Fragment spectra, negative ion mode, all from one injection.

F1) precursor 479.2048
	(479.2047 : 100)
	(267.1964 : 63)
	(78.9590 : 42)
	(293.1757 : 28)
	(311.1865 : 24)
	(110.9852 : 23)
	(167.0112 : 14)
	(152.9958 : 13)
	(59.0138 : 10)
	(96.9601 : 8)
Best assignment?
Unassigned. Energy setting: 27.5.

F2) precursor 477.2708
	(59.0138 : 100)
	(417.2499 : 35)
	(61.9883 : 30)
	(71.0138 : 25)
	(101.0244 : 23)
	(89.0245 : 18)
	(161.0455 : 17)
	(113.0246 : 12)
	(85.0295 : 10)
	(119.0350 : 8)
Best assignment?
The ion is C23H41O10-. Likely class: Prenol lipids. Estimated probability 0.99. Energy setting: 27.5.
Peak assignments: 417.2499 = C21H37O8- (C2H4O2 lost); 161.0455 = C6H9O5-; 119.0350 = C4H7O4-; 113.0246 = C5H5O3-; 101.0244 = C4H5O3-; 89.0245 = C3H5O3-; 85.0295 = C4H5O2-; 71.0138 = C3H3O2-; 59.0138 = C2H3O2-

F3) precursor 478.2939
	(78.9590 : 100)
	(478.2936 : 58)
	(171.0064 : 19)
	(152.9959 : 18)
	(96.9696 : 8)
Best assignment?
Ion C23H45NO7P-, likely [M-H]- of C23H46NO7P; structure open. Likely class: Glycerophospholipids. Estimated probability 0.99. Energy setting: 27.5.
Peak assignments: 478.2936 = precursor; 171.0064 = C3H8O6P-; 152.9959 = C3H6O5P-; 96.9696 = H2O4P-; 78.9590 = O3P-
Ranked candidates for C23H46NO7P [M-H]-: 0.49 GP-NAE 18:1, CCCCCCCCC=CCCCCCCCC(=O)NCCOP(=O)(O)OCC(O)CO; 0.08 CCCCCCCCC=CCCCCCCCC(=O)C(CN)OP(=O)(O)OCC(O)CO; 0.43 something else

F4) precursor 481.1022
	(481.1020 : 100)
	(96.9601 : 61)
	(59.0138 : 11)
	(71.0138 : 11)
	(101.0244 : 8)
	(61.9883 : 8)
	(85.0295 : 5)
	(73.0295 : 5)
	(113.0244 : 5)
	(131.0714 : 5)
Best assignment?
The ion is C18H25O13S-. Estimated probability 0.91. Energy setting: 27.5.
Peak assignments: 481.1020 = precursor; 131.0714 = C6H11O3-; 113.0244 = C5H5O3-; 101.0244 = C4H5O3-; 96.9601 = HO4S-; 85.0295 = C4H5O2-; 73.0295 = C3H5O2-; 71.0138 = C3H3O2-; 59.0138 = C2H3O2-

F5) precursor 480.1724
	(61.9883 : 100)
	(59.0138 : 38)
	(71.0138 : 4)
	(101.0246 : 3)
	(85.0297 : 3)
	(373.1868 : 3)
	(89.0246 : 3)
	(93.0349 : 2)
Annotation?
Level 4: C19H30NO13-. Energy setting: 27.5.
Peak assignments: 59.0138 = C2H3O2-

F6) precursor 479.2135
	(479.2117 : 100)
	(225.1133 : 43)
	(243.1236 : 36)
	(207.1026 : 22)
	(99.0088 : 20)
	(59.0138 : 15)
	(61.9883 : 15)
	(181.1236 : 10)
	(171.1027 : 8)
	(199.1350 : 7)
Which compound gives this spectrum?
The ion is C21H35O12-. Estimated probability 1.00. Energy setting: 27.5.
Peak assignments: 479.2117 = precursor; 243.1236 = C12H19O5-; 225.1133 = C12H17O4-; 207.1026 = C12H15O3-; 199.1350 = C11H19O3-; 181.1236 = C11H17O2-; 171.1027 = C9H15O3-; 99.0088 = C4H3O3-; 59.0138 = C2H3O2-

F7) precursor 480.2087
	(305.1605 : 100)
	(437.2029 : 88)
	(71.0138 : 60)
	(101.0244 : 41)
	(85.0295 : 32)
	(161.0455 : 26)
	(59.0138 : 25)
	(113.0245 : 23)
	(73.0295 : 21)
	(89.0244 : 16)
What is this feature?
Ion formula probably C20H34NO12-. Estimated probability 0.78. Energy setting: 27.5.
Peak assignments: 437.2029 = C19H33O11- (HNCO lost); 305.1605 = C14H25O7-; 161.0455 = C6H9O5-; 113.0245 = C5H5O3-; 101.0244 = C4H5O3-; 89.0244 = C3H5O3-; 85.0295 = C4H5O2-; 73.0295 = C3H5O2-; 71.0138 = C3H3O2-; 59.0138 = C2H3O2-

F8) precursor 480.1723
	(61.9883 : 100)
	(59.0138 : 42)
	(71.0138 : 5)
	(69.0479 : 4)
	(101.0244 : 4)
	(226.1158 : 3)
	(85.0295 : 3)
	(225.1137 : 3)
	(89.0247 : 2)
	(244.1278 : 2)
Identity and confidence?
The ion is best explained as C19H30NO13-. Energy setting: 27.5.
Peak assignments: 71.0138 = C3H3O2-; 59.0138 = C2H3O2-

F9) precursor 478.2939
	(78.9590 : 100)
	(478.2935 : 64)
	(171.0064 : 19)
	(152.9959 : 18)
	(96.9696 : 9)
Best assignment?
Ion C23H45NO7P-, likely [M-H]- of C23H46NO7P; structure open. Likely class: Glycerophospholipids. Estimated probability 0.99. Energy setting: 27.5.
Peak assignments: 478.2935 = precursor; 171.0064 = C3H8O6P-; 152.9959 = C3H6O5P-; 96.9696 = H2O4P-; 78.9590 = O3P-
Ranked candidates for C23H46NO7P [M-H]-: 0.49 GP-NAE 18:1, CCCCCCCCC=CCCCCCCCC(=O)NCCOP(=O)(O)OCC(O)CO; 0.08 CCCCCCCCC=CCCCCCCCC(=O)C(CN)OP(=O)(O)OCC(O)CO; 0.43 something else

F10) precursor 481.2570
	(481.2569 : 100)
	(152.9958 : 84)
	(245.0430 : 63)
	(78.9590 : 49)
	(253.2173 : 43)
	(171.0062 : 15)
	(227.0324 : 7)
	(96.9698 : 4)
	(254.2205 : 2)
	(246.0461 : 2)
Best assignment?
Lipid: LPG 16:1 (C22H43O9P, [M-H]-). Energy setting: 27.5.
Peak assignments: 481.2569 = precursor; 253.2173 = C16H29O2-; 245.0430 = C6H14O8P-; 227.0324 = C6H12O7P-; 171.0062 = C3H8O6P-; 152.9958 = C3H6O5P-; 96.9698 = H2O4P-; 78.9590 = O3P-

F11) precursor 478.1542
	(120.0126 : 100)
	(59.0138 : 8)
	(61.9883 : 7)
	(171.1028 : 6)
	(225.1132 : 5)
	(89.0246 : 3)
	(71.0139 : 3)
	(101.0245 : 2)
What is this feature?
Ion formula probably C23H28NO8S-. Estimated probability 0.67. Energy setting: 27.5.
Peak assignments: 225.1132 = C12H17O4-; 171.1028 = C9H15O3-; 120.0126 = C3H6NO2S-; 59.0138 = C2H3O2-

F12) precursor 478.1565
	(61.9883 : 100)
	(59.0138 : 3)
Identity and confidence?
The ion is best explained as C19H28NO13-. Energy setting: 27.5.

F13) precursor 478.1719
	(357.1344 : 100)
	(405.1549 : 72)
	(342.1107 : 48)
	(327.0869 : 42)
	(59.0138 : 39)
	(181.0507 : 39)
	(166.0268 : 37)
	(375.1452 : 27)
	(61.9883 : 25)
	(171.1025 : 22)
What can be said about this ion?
Ion formula probably C23H28NO10-. Estimated probability 0.57. Energy setting: 27.5.
Peak assignments: 405.1549 = C21H25O8- (C2H3NO2 lost); 375.1452 = C20H23O7-; 357.1344 = C20H21O6-; 342.1107 = C19H18O6-•; 327.0869 = C18H15O6-; 181.0507 = C9H9O4-; 171.1025 = C9H15O3-; 166.0268 = C8H6O4-•; 59.0138 = C2H3O2-

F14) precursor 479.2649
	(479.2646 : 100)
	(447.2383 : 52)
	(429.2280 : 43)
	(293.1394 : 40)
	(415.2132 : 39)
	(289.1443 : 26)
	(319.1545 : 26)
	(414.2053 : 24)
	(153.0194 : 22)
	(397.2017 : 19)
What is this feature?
The ion is C26H39O8-. Estimated probability 0.98. Energy setting: 27.5.
Peak assignments: 479.2646 = precursor; 447.2383 = C25H35O7- (CH4O lost); 429.2280 = C25H33O6- (CH6O2 lost); 415.2132 = C24H31O6- (C2H8O2 lost); 414.2053 = C24H30O6-•; 397.2017 = C24H29O5- (C2H10O3 lost); 293.1394 = C16H21O5-; 289.1443 = C17H21O4-; 153.0194 = C7H5O4-

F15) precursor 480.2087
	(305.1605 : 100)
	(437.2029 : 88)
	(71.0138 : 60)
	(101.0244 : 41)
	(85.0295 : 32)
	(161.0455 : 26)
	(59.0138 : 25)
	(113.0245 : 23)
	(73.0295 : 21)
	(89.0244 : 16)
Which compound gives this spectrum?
Ion formula probably C20H34NO12-. Estimated probability 0.78. Energy setting: 27.5.
Peak assignments: 437.2029 = C19H33O11- (HNCO lost); 305.1605 = C14H25O7-; 161.0455 = C6H9O5-; 113.0245 = C5H5O3-; 101.0244 = C4H5O3-; 89.0244 = C3H5O3-; 85.0295 = C4H5O2-; 73.0295 = C3H5O2-; 71.0138 = C3H3O2-; 59.0138 = C2H3O2-

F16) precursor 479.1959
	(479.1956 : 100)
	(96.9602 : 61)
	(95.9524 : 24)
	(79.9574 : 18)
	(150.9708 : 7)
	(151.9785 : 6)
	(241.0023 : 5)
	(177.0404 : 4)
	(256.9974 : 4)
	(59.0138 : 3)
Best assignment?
Ion C21H35O10S-, likely [M-H]- of C21H36O10S; structure open. Estimated probability 0.71. Energy setting: 27.5.
Peak assignments: 479.1956 = precursor; 256.9974 = C6H9O9S-; 241.0023 = C6H9O8S-; 177.0404 = C6H9O6-; 150.9708 = C3H3O5S-; 96.9602 = HO4S-; 59.0138 = C2H3O2-

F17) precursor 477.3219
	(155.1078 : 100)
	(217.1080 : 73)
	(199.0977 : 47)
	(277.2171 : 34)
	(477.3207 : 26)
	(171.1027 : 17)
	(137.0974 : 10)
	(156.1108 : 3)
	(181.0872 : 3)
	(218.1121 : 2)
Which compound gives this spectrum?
The ion is C28H45O6-. Likely class: Fatty Acyls. Estimated probability 0.98. Energy setting: 27.5.
Peak assignments: 477.3207 = precursor; 277.2171 = C18H29O2-; 217.1080 = C10H17O5-; 199.0977 = C10H15O4-; 171.1027 = C9H15O3-; 155.1078 = C9H15O2-; 137.0974 = C9H13O-

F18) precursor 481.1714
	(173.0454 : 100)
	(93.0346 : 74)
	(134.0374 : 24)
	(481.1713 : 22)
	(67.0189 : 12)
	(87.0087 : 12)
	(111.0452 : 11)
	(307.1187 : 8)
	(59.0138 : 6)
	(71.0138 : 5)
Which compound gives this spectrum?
Ion C23H29O11-, likely [M-H]- of C23H30O11; structure open. Likely class: Organooxygen compounds. Estimated probability 0.95. Energy setting: 27.5.
Peak assignments: 481.1713 = precursor; 307.1187 = C16H19O6-; 173.0454 = C7H9O5-; 134.0374 = C8H6O2-•; 111.0452 = C6H7O2-; 93.0346 = C6H5O-; 87.0087 = C3H3O3-; 71.0138 = C3H3O2-; 67.0189 = C4H3O-; 59.0138 = C2H3O2-

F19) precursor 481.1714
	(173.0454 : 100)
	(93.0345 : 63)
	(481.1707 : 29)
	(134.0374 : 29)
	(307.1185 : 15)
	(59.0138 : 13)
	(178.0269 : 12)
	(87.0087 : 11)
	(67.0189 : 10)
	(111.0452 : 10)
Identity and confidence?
Ion C23H29O11-, likely [M-H]- of C23H30O11; structure open. Likely class: Organooxygen compounds. Estimated probability 0.99. Energy setting: 27.5.
Peak assignments: 481.1707 = precursor; 307.1185 = C16H19O6-; 178.0269 = C9H6O4-•; 173.0454 = C7H9O5-; 134.0374 = C8H6O2-•; 111.0452 = C6H7O2-; 93.0345 = C6H5O-; 87.0087 = C3H3O3-; 67.0189 = C4H3O-; 59.0138 = C2H3O2-

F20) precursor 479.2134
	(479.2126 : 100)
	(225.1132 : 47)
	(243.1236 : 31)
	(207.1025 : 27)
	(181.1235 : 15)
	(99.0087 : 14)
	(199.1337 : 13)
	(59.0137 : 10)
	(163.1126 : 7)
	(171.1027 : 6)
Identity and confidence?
The ion is C21H35O12-. Estimated probability 1.00. Energy setting: 27.5.
Peak assignments: 479.2126 = precursor; 243.1236 = C12H19O5-; 225.1132 = C12H17O4-; 207.1025 = C12H15O3-; 199.1337 = C11H19O3-; 181.1235 = C11H17O2-; 171.1027 = C9H15O3-; 163.1126 = C11H15O-; 99.0087 = C4H3O3-; 59.0137 = C2H3O2-

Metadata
Source given for the study: Rostellularia procumbens
Instrument: Q Exactive
Data set: Reference metabolome of Rostellularia procumbens, several tissues, redundant spectra removed
